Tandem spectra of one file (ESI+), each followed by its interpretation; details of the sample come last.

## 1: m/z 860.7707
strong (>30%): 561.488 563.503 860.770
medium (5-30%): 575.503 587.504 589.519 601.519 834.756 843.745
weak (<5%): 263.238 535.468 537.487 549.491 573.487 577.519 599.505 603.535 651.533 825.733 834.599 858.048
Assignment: Level 3: TG 51:3 | C54H98O6 | [M+NH4]+. Retention time: 10.2 min.

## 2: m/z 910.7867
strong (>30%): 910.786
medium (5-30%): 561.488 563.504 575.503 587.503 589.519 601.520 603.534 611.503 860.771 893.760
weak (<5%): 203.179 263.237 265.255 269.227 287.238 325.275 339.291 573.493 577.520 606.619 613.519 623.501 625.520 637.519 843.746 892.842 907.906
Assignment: Ion formula C58H104NO6+; adduct and structure open. Class: Glycerolipids. Confidence 0.97. Retention time: 10.2 min.

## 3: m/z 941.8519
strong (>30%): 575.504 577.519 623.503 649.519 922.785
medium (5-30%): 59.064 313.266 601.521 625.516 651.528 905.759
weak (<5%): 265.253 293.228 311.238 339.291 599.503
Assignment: Ion C61H113O6+, likely [M+H]+ of C61H112O6; structure open. Class: Glycerolipids. Confidence 1.00. Retention time: 10.3 min.

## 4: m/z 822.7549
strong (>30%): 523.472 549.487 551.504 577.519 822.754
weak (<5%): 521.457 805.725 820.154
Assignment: triacylglycerol; TG 48:1; C51H96O6; [M+NH4]+. Retention time: 10.3 min.

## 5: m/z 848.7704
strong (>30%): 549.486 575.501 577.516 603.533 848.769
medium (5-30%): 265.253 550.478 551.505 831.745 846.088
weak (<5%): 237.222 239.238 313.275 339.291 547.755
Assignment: [M+NH4]+ of TG 50:2, C53H98O6 (rule-based lipid annotation). Retention time: 10.3 min.

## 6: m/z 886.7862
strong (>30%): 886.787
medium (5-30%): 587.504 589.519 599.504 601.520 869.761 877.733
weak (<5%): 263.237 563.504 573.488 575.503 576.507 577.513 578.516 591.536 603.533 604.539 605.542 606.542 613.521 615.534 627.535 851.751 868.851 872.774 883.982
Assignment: Lipid: TG 53:4 (C56H100O6, [M+NH4]+). Retention time: 10.3 min.

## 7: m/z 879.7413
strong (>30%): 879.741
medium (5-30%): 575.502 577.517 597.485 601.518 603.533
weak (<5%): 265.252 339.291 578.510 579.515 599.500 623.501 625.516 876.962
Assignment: Ion C55H100NaO6+, likely [M+Na]+ of C55H100O6; structure open. Class: Glycerolipids. Confidence 0.96. Retention time: 10.3 min.

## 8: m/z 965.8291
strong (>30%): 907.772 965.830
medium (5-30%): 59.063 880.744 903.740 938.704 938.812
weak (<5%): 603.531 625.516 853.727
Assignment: Ion formula C61H109N2O6+; adduct and structure open. This ion alone may not settle the call. Confidence 0.96. Retention time: 10.3 min.

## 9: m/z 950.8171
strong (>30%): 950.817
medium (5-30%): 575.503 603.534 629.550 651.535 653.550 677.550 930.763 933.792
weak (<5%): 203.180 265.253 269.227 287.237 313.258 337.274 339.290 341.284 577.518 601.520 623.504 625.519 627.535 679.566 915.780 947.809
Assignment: Level 3: TG 58:7 | C61H104O6 | [M+NH4]+. Retention time: 10.4 min.

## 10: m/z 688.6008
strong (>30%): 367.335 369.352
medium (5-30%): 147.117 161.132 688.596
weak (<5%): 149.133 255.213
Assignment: [M+NH4]+ of CE 20:5, C47H74O2 (rule-based lipid annotation). Double-bond position and branching are not determined. Retention time: 10.4 min.

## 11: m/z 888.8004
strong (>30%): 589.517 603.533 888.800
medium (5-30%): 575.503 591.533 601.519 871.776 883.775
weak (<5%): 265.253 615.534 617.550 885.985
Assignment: triacylglycerol; TG 53:3; C56H102O6; [M+NH4]+. Retention time: 10.5 min.

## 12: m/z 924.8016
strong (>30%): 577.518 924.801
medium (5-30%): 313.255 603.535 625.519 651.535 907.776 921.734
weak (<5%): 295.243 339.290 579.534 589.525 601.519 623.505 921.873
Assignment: triacylglycerol; TG 56:6; C59H102O6; [M+NH4]+. Retention time: 10.5 min.

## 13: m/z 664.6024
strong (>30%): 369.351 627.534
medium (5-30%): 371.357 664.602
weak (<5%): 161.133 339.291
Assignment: cholesteryl ester; CE 18:3; C45H74O2; [M+NH4]+. Retention time: 10.5 min.

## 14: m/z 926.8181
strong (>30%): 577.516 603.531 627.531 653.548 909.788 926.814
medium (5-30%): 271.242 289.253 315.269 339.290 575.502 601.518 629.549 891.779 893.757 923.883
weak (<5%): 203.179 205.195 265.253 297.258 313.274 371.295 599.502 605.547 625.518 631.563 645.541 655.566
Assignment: [M+NH4]+ of TG 56:5, C59H104O6 (rule-based lipid annotation). Retention time: 10.5 min.

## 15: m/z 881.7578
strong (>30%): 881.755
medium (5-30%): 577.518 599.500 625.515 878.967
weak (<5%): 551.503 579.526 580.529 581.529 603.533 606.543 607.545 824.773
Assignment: Ion C55H102NaO6+, likely [M+Na]+ of C55H102O6; structure open. Class: Glycerolipids. Confidence 0.93. Retention time: 10.6 min.

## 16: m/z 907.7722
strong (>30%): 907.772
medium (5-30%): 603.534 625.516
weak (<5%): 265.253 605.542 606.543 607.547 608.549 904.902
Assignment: Ion C57H104NaO6+, likely [M+Na]+ of C57H104O6; structure open. Class: Glycerolipids. Confidence 0.95. Retention time: 10.6 min.

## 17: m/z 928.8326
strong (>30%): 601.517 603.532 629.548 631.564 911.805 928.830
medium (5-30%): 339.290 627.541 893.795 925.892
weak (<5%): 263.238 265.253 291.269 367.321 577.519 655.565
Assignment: [M+NH4]+ of TG 56:4, C59H106O6 (rule-based lipid annotation). Sum composition; the individual chains are not resolved. Retention time: 10.6 min.

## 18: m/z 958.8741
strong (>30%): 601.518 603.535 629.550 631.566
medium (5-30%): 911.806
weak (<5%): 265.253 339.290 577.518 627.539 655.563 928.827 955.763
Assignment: Ion formula probably C61H116NO6+. Retention time: 10.6 min.

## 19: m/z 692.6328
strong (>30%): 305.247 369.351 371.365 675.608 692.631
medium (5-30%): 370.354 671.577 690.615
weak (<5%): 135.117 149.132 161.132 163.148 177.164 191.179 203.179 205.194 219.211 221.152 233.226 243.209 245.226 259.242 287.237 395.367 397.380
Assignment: Level 3: CE 20:3 | C47H78O2 | [M+NH4]+. Retention time: 10.7 min.

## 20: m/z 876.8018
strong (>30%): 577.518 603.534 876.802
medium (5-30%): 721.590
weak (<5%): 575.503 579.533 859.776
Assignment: [M+NH4]+ of TG 52:2, C55H102O6 (rule-based lipid annotation). Retention time: 10.7 min.

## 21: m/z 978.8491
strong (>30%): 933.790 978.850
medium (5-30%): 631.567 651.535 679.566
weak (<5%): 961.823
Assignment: Ion formula probably C63H112NO6+. Retention time: 10.7 min.

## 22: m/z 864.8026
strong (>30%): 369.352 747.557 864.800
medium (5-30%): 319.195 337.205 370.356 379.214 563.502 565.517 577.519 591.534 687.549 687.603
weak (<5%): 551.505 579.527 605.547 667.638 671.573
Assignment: Level 3: TG 51:1 | C54H102O6 | [M+NH4]+. Retention time: 10.7 min.

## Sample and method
Sample origin: Mus musculus
Treatment: western diet (maternal)
Material: plasma
Time: 10.3 months of age
Method: QTOF positive mode
Title: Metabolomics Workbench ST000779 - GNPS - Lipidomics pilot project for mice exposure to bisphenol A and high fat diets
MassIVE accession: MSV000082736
